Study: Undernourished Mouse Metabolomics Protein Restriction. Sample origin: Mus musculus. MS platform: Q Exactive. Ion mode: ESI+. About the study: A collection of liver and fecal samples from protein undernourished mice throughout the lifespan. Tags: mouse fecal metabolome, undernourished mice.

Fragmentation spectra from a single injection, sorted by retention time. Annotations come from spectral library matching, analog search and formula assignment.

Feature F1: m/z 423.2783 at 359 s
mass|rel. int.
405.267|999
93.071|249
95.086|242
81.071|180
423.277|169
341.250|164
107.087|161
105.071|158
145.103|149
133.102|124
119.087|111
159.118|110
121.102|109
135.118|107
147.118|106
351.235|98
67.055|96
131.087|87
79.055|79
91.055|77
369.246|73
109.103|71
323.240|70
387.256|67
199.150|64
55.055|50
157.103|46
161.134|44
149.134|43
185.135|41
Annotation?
C24H39O6+; most likely C24H38O6 as [M+H]+. No structure assigned. (p = 0.93).
Peak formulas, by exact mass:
55.055 C4H7+
67.055 C5H7+
79.055 C6H7+
81.071 C6H9+
91.055 C7H7+
93.071 C7H9+
95.086 C7H11+
105.071 C8H9+
107.087 C8H11+
109.103 C8H13+
119.087 C9H11+
121.102 C9H13+
131.087 C10H11+
133.102 C10H13+
135.118 C10H15+
145.103 C11H13+
147.118 C11H15+
149.134 C11H17+
157.103 C12H13+
159.118 C12H15+
161.134 C12H17+
185.135 C14H17+
199.150 C15H19+
323.240 C23H31O+
341.250 C23H33O2+ loss of CH6O4
351.235 C24H31O2+ loss of H8O4
369.246 C24H33O3+ loss of 3 H2O
387.256 C24H35O4+ loss of 2 H2O
405.267 C24H37O5+ loss of H2O
423.277 precursor

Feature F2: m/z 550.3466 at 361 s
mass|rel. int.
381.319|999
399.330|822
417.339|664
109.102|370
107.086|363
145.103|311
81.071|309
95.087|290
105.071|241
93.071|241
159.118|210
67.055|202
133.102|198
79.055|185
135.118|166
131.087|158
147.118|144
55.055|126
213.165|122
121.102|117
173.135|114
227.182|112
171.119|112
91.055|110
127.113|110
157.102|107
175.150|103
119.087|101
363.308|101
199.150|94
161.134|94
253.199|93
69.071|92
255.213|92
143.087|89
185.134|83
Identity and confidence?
[M+NH4]+ of C27H48O8S: 5b-Cyprinol sulfate, CC(CCCC(CO)COS(=O)(=O)O)C1CCC2C3C(O)CC4CC(O)CCC4(C)C3CC(O)C12C, or an isomer much like it. (p = 0.91).
Peak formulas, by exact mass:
55.055 C4H7+
67.055 C5H7+
69.071 C5H9+
79.055 C6H7+
81.071 C6H9+
91.055 C7H7+
93.071 C7H9+
95.087 C7H11+
105.071 C8H9+
107.086 C8H11+
109.102 C8H13+
119.087 C9H11+
121.102 C9H13+
127.113 C8H15O+
131.087 C10H11+
133.102 C10H13+
135.118 C10H15+
143.087 C11H11+
145.103 C11H13+
147.118 C11H15+
157.102 C12H13+
159.118 C12H15+
161.134 C12H17+
171.119 C13H15+
173.135 C13H17+
175.150 C13H19+
185.134 C14H17+
199.150 C15H19+
213.165 C16H21+
227.182 C17H23+
255.213 C19H27+
363.308 C24H43S+
381.319 C24H45OS+
399.330 C24H47O2S+
Possible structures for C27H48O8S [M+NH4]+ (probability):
5b-Cyprinol sulfate, CC(CCCC(CO)COS(=O)(=O)O)C1CCC2C3C(O)CC4CC(O)CCC4(C)C3CC(O)C12C 0.36
CC(CCCC(C)(O)COS(=O)(=O)O)C1CCC2C3C(O)CC4CC(O)CCC4(C)C3CC(O)C12C 0.08
CC(COS(=O)(=O)O)C(O)CCC(C)C1CCC2C3C(O)CC4CC(O)CCC4(C)C3CC(O)C12C 0.04
other 0.52

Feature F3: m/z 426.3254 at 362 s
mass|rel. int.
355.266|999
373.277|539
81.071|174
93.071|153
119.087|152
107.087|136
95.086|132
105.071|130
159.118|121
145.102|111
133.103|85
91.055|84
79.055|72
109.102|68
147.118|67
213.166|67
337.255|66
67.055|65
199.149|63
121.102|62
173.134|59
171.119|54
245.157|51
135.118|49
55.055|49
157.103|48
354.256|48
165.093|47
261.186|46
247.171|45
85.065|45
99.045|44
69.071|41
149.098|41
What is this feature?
Putatively cholic acid (C24H40O5, [M+NH4]+): CC(CCC(=O)O)C1CCC2C3C(O)CC4CC(O)CCC4(C)C3CC(O)C12C.
Peak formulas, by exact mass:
55.055 C4H7+
67.055 C5H7+
79.055 C6H7+
81.071 C6H9+
85.065 C5H9O+
91.055 C7H7+
93.071 C7H9+
95.086 C7H11+
105.071 C8H9+
107.087 C8H11+
109.102 C8H13+
119.087 C9H11+
121.102 C9H13+
133.103 C10H13+
145.102 C11H13+
147.118 C11H15+
157.103 C12H13+
159.118 C12H15+
171.119 C13H15+
173.134 C13H17+
199.149 C15H19+
213.166 C16H21+
337.255 C24H33O+ loss of H11NO4
355.266 C24H35O2+ loss of H9NO3
373.277 C24H37O3+ loss of 2 H2O + NH3

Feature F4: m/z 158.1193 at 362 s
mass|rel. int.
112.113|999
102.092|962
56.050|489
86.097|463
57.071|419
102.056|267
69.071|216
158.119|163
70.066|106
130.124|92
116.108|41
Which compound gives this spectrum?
C8H16NO2+; most likely C8H15NO2 as [M+H]+. No structure assigned. (p = 0.91).
Peak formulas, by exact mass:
56.050 C3H6N+
57.071 C4H9+
69.071 C5H9+ loss of C3H7NO2
70.066 C4H8N+ loss of C4H8O2
86.097 C5H12N+ loss of C3H4O2
102.056 C4H8NO2+ loss of C4H8
102.092 C5H12NO+ loss of C3H4O
112.113 C7H14N+ loss of CH2O2
116.108 C6H14NO+ loss of C2H2O
130.124 C7H16NO+ loss of CO
158.119 precursor

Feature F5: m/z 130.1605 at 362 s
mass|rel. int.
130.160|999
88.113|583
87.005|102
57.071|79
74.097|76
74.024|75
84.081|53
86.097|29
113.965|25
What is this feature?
Ion formula C8H20N+; adduct and structure open. (p = 1.00).
Peak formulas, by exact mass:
57.071 C4H9+ loss of C4H11N
74.097 C4H12N+ loss of C4H8
86.097 C5H12N+ loss of C3H8
88.113 C5H14N+ loss of C3H6
130.160 precursor

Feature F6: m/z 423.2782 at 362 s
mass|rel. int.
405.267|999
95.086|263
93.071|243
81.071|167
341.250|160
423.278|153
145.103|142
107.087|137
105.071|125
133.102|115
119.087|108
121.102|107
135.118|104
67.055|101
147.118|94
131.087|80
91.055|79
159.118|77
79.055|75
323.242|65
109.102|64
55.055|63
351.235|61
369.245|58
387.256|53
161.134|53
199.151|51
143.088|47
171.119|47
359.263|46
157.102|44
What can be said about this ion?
C24H39O6+; most likely C24H38O6 as [M+H]+. No structure assigned. (p = 0.93).
Peak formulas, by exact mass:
55.055 C4H7+
67.055 C5H7+
79.055 C6H7+
81.071 C6H9+
91.055 C7H7+
93.071 C7H9+
95.086 C7H11+
105.071 C8H9+
107.087 C8H11+
109.102 C8H13+
119.087 C9H11+
121.102 C9H13+
131.087 C10H11+
133.102 C10H13+
135.118 C10H15+
143.088 C11H11+
145.103 C11H13+
147.118 C11H15+
157.102 C12H13+
159.118 C12H15+
161.134 C12H17+
171.119 C13H15+
199.151 C15H19+
323.242 C23H31O+
341.250 C23H33O2+ loss of CH6O4
351.235 C24H31O2+ loss of H8O4
359.263 C23H35O3+ loss of CH2O2 + H2O
369.245 C24H33O3+ loss of 3 H2O
387.256 C24H35O4+ loss of 2 H2O
405.267 C24H37O5+ loss of H2O
423.278 precursor

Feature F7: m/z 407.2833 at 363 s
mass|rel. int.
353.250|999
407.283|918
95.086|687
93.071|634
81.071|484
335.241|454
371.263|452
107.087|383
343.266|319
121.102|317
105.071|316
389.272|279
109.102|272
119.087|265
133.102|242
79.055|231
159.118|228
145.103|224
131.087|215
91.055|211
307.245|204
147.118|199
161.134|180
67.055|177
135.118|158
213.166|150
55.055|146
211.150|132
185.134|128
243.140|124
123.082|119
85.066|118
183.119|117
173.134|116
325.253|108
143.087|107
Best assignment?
C24H39O5+; most likely C24H38O5 as [M+H]+. No structure assigned. (p = 0.96).
Peak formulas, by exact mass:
55.055 C4H7+
67.055 C5H7+
79.055 C6H7+
81.071 C6H9+
85.066 C5H9O+
91.055 C7H7+
93.071 C7H9+
95.086 C7H11+
105.071 C8H9+
107.087 C8H11+
109.102 C8H13+
119.087 C9H11+
121.102 C9H13+
123.082 C8H11O+
131.087 C10H11+
133.102 C10H13+
135.118 C10H15+
143.087 C11H11+
145.103 C11H13+
147.118 C11H15+
159.118 C12H15+
161.134 C12H17+
173.134 C13H17+
183.119 C14H15+
185.134 C14H17+
211.150 C16H19+
213.166 C16H21+
307.245 C23H31+
325.253 C23H33O+ loss of CH6O4
335.241 C24H31O+ loss of H8O4
343.266 C23H35O2+ loss of CH2O2 + H2O
353.250 C24H33O2+ loss of 3 H2O
371.263 C24H35O3+ loss of 2 H2O
389.272 C24H37O4+ loss of H2O
407.283 precursor
Possible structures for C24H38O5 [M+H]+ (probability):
CC(CCC(=O)O)C1CCC2C3C(=O)C(O)C4CC(O)CCC4(C)C3CCC12C 0.14
3alpha,12beta-Dihydroxy-11-oxo-5beta-cholan-24-oic Acid, CC(CCC(=O)O)C1CCC2C3CCC4CC(O)CCC4(C)C3C(=O)C(O)C12C 0.06
7-Ketodeoxycholic acid, CC(CCC(=O)O)C1CCC2C3C(=O)CC4CC(O)CCC4(C)C3CC(O)C12C 0.04
CC(CCC(=O)O)C1CCC2C3CCC4CC(O)CCC4(C)C3CC(=O)OC12C 0.04
other 0.72

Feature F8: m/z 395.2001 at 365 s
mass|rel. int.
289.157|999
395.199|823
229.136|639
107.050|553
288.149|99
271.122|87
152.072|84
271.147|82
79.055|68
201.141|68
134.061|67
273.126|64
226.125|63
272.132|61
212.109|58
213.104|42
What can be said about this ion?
C23H27N2O4+; most likely C23H26N2O4 as [M+H]+. No structure assigned. (p = 0.91).
Peak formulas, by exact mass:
79.055 C6H7+
107.050 C7H7O+
134.061 C8H8NO+
152.072 C8H10NO2+
201.141 C13H17N2+
212.109 C14H14NO+
213.104 C13H13N2O+
226.125 C15H16NO+
229.136 C14H17N2O+
271.147 C16H19N2O2+
272.132 C16H18NO3+
273.126 C15H17N2O3+
289.157 C16H21N2O3+
395.199 precursor

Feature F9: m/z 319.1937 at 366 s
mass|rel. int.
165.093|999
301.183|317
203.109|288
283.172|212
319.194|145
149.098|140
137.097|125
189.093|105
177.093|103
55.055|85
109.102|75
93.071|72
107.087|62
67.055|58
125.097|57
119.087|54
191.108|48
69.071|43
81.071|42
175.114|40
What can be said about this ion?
Ion formula C19H27O4+; adduct and structure open. (p = 1.00).
Peak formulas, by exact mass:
55.055 C4H7+
67.055 C5H7+
69.071 C5H9+
81.071 C6H9+
93.071 C7H9+
107.087 C8H11+
109.102 C8H13+
119.087 C9H11+
125.097 C8H13O+
137.097 C9H13O+
149.098 C10H13O+
165.093 C10H13O2+
175.114 C12H15O+
177.093 C11H13O2+
189.093 C12H13O2+
191.108 C12H15O2+
203.109 C13H15O2+
283.172 C19H23O2+ loss of 2 H2O
301.183 C19H25O3+ loss of H2O
319.194 precursor

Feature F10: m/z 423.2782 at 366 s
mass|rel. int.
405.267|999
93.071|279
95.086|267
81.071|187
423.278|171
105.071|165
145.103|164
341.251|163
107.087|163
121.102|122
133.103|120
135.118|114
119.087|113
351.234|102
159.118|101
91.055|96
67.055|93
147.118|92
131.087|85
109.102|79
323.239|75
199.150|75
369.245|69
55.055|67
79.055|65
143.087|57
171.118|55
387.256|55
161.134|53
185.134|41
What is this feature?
C24H39O6+; most likely C24H38O6 as [M+H]+. No structure assigned. (p = 0.92).
Peak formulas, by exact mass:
55.055 C4H7+
67.055 C5H7+
79.055 C6H7+
81.071 C6H9+
91.055 C7H7+
93.071 C7H9+
95.086 C7H11+
105.071 C8H9+
107.087 C8H11+
109.102 C8H13+
119.087 C9H11+
121.102 C9H13+
131.087 C10H11+
133.103 C10H13+
135.118 C10H15+
143.087 C11H11+
145.103 C11H13+
147.118 C11H15+
159.118 C12H15+
161.134 C12H17+
171.118 C13H15+
185.134 C14H17+
199.150 C15H19+
323.239 C23H31O+
341.251 C23H33O2+ loss of CH6O4
351.234 C24H31O2+ loss of H8O4
369.245 C24H33O3+ loss of 3 H2O
387.256 C24H35O4+ loss of 2 H2O
405.267 C24H37O5+ loss of H2O
423.278 precursor

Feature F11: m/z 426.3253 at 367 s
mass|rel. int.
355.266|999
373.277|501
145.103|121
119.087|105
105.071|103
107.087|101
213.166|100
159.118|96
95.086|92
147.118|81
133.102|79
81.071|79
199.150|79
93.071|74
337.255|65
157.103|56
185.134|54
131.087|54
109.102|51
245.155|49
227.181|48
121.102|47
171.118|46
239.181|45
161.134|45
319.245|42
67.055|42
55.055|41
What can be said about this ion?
[M+NH4]+, C24H40O5, CC(CCC(=O)O)C1CCC2C3C(O)CC4CC(O)CCC4(C)C3CC(O)C12C, cholic acid [level 2].
Peak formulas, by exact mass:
55.055 C4H7+
67.055 C5H7+
81.071 C6H9+
93.071 C7H9+
95.086 C7H11+
105.071 C8H9+
107.087 C8H11+
109.102 C8H13+
119.087 C9H11+
121.102 C9H13+
131.087 C10H11+
133.102 C10H13+
145.103 C11H13+
147.118 C11H15+
157.103 C12H13+
159.118 C12H15+
161.134 C12H17+
171.118 C13H15+
185.134 C14H17+
199.150 C15H19+
213.166 C16H21+
227.181 C17H23+
337.255 C24H33O+ loss of H11NO4
355.266 C24H35O2+ loss of H9NO3
373.277 C24H37O3+ loss of 2 H2O + NH3

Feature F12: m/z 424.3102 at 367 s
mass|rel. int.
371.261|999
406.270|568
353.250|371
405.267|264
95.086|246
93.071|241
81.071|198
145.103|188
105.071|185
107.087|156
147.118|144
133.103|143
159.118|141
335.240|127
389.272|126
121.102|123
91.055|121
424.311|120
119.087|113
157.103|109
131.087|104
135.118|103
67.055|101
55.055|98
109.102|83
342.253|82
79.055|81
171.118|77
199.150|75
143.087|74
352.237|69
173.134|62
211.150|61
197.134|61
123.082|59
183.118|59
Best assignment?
C24H42NO5+; most likely C24H38O5 as [M+NH4]+. No structure assigned. (p = 0.97).
Peak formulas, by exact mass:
55.055 C4H7+
67.055 C5H7+
79.055 C6H7+
81.071 C6H9+
91.055 C7H7+
93.071 C7H9+
95.086 C7H11+
105.071 C8H9+
107.087 C8H11+
109.102 C8H13+
119.087 C9H11+
121.102 C9H13+
123.082 C8H11O+
131.087 C10H11+
133.103 C10H13+
135.118 C10H15+
143.087 C11H11+
145.103 C11H13+
147.118 C11H15+
157.103 C12H13+
159.118 C12H15+
171.118 C13H15+
173.134 C13H17+
183.118 C14H15+
197.134 C15H17+
199.150 C15H19+
211.150 C16H19+
335.240 C24H31O+ loss of H11NO4
353.250 C24H33O2+ loss of H9NO3
371.261 C24H35O3+ loss of 2 H2O + NH3
389.272 C24H37O4+ loss of H2O + NH3
424.311 precursor
Possible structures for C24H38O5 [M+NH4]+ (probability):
3-Dehydrocholic acid, CC(CCC(=O)O)C1CCC2C3C(O)CC4CC(=O)CCC4(C)C3CC(O)C12C 0.21
CC(CCC(=O)O)C1CCC2C3CCC4CC(O)CC(=O)C4(C)C3CC(O)C12C 0.03
other 0.76

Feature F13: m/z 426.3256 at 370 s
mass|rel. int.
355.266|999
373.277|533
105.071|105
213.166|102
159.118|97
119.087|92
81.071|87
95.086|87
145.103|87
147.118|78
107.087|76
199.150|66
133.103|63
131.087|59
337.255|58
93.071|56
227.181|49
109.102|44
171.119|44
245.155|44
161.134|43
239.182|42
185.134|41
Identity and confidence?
Neutral formula C24H40O5 ([M+NH4]+); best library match cholic acid, SMILES C1CC2C3C(O)CC4CC(O)CCC4(C)C3CC(O)C2(C)C1C(C)CCC(=O)O.
Peak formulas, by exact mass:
81.071 C6H9+
93.071 C7H9+
95.086 C7H11+
105.071 C8H9+
107.087 C8H11+
109.102 C8H13+
119.087 C9H11+
131.087 C10H11+
133.103 C10H13+
145.103 C11H13+
147.118 C11H15+
159.118 C12H15+
161.134 C12H17+
171.119 C13H15+
185.134 C14H17+
199.150 C15H19+
213.166 C16H21+
227.181 C17H23+
337.255 C24H33O+ loss of H11NO4
355.266 C24H35O2+ loss of H9NO3
373.277 C24H37O3+ loss of 2 H2O + NH3

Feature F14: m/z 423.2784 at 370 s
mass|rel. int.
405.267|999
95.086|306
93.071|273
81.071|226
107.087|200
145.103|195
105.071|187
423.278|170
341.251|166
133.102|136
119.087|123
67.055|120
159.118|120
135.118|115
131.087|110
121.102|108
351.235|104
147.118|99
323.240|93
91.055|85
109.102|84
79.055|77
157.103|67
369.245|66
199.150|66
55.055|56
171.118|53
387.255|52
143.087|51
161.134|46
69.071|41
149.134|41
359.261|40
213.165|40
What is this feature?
C24H39O6+; most likely C24H38O6 as [M+H]+. No structure assigned. (p = 0.92).
Peak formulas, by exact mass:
55.055 C4H7+
67.055 C5H7+
69.071 C5H9+
79.055 C6H7+
81.071 C6H9+
91.055 C7H7+
93.071 C7H9+
95.086 C7H11+
105.071 C8H9+
107.087 C8H11+
109.102 C8H13+
119.087 C9H11+
121.102 C9H13+
131.087 C10H11+
133.102 C10H13+
135.118 C10H15+
143.087 C11H11+
145.103 C11H13+
147.118 C11H15+
149.134 C11H17+
157.103 C12H13+
159.118 C12H15+
161.134 C12H17+
171.118 C13H15+
199.150 C15H19+
213.165 C16H21+
323.240 C23H31O+
341.251 C23H33O2+ loss of CH6O4
351.235 C24H31O2+ loss of H8O4
359.261 C23H35O3+ loss of CH2O2 + H2O
369.245 C24H33O3+ loss of 3 H2O
387.255 C24H35O4+ loss of 2 H2O
405.267 C24H37O5+ loss of H2O
423.278 precursor

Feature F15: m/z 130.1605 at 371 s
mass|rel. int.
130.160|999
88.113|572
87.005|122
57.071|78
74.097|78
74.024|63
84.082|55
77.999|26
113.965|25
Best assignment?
Ion formula C8H20N+; adduct and structure open. (p = 1.00).
Peak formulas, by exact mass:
57.071 C4H9+ loss of C4H11N
74.097 C4H12N+ loss of C4H8
88.113 C5H14N+ loss of C3H6
130.160 precursor

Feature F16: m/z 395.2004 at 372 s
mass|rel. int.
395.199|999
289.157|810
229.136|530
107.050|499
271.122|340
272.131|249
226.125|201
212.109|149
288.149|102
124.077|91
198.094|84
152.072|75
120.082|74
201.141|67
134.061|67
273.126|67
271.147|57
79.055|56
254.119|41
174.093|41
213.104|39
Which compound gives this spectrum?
C23H27N2O4+; most likely C23H26N2O4 as [M+H]+. No structure assigned. (p = 0.91).
Peak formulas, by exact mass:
79.055 C6H7+
107.050 C7H7O+
120.082 C8H10N+
124.077 C7H10NO+
134.061 C8H8NO+
152.072 C8H10NO2+
174.093 C11H12NO+
198.094 C13H12NO+
201.141 C13H17N2+
212.109 C14H14NO+
213.104 C13H13N2O+
226.125 C15H16NO+
229.136 C14H17N2O+
254.119 C16H16NO2+
271.147 C16H19N2O2+
272.131 C16H18NO3+
289.157 C16H21N2O3+
395.199 precursor

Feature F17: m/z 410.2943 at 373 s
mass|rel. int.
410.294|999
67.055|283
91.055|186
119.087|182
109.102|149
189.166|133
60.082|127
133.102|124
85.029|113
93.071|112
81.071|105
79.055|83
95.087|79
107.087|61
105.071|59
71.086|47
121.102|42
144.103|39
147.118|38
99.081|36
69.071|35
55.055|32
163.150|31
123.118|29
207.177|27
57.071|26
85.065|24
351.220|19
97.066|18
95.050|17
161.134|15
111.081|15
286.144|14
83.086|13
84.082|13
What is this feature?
CAR 16:3;O, C23H39NO5, [M+H]+; acylcarnitine by its class-specific fragments. The places of the oxygens and of any double bond are not determined.
Peak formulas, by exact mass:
55.055 C4H7+
57.071 C4H9+
60.082 C3H10N+
67.055 C5H7+
69.071 C5H9+
71.086 C5H11+
79.055 C6H7+
81.071 C6H9+
83.086 C6H11+
84.082 C5H10N+
85.029 C4H5O2+
85.065 C5H9O+
91.055 C7H7+
93.071 C7H9+
95.050 C6H7O+
95.087 C7H11+
97.066 C6H9O+
99.081 C6H11O+
105.071 C8H9+
107.087 C8H11+
109.102 C8H13+
111.081 C7H11O+
119.087 C9H11+
121.102 C9H13+
123.118 C9H15+
133.102 C10H13+
144.103 C7H14NO2+
147.118 C11H15+
161.134 C12H17+
163.150 C12H19+
189.166 C14H21+
207.177 C14H23O+
351.220 C20H31O5+ loss of C3H9N
410.294 precursor

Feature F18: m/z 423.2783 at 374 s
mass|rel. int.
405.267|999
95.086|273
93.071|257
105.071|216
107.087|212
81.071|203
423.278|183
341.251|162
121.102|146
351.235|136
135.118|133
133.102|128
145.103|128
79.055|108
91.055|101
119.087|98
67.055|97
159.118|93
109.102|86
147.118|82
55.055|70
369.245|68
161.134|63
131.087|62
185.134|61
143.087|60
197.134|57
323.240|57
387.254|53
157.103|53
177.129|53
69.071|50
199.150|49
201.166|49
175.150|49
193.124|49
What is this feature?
C24H39O6+; most likely C24H38O6 as [M+H]+. No structure assigned. (p = 0.79).
Peak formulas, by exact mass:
55.055 C4H7+
67.055 C5H7+
69.071 C5H9+
79.055 C6H7+
81.071 C6H9+
91.055 C7H7+
93.071 C7H9+
95.086 C7H11+
105.071 C8H9+
107.087 C8H11+
109.102 C8H13+
119.087 C9H11+
121.102 C9H13+
131.087 C10H11+
133.102 C10H13+
135.118 C10H15+
143.087 C11H11+
145.103 C11H13+
147.118 C11H15+
157.103 C12H13+
159.118 C12H15+
161.134 C12H17+
175.150 C13H19+
177.129 C12H17O+
185.134 C14H17+
193.124 C12H17O2+
197.134 C15H17+
199.150 C15H19+
201.166 C15H21+
323.240 C23H31O+
341.251 C23H33O2+ loss of CH6O4
351.235 C24H31O2+ loss of H8O4
369.245 C24H33O3+ loss of 3 H2O
387.254 C24H35O4+ loss of 2 H2O
405.267 C24H37O5+ loss of H2O
423.278 precursor
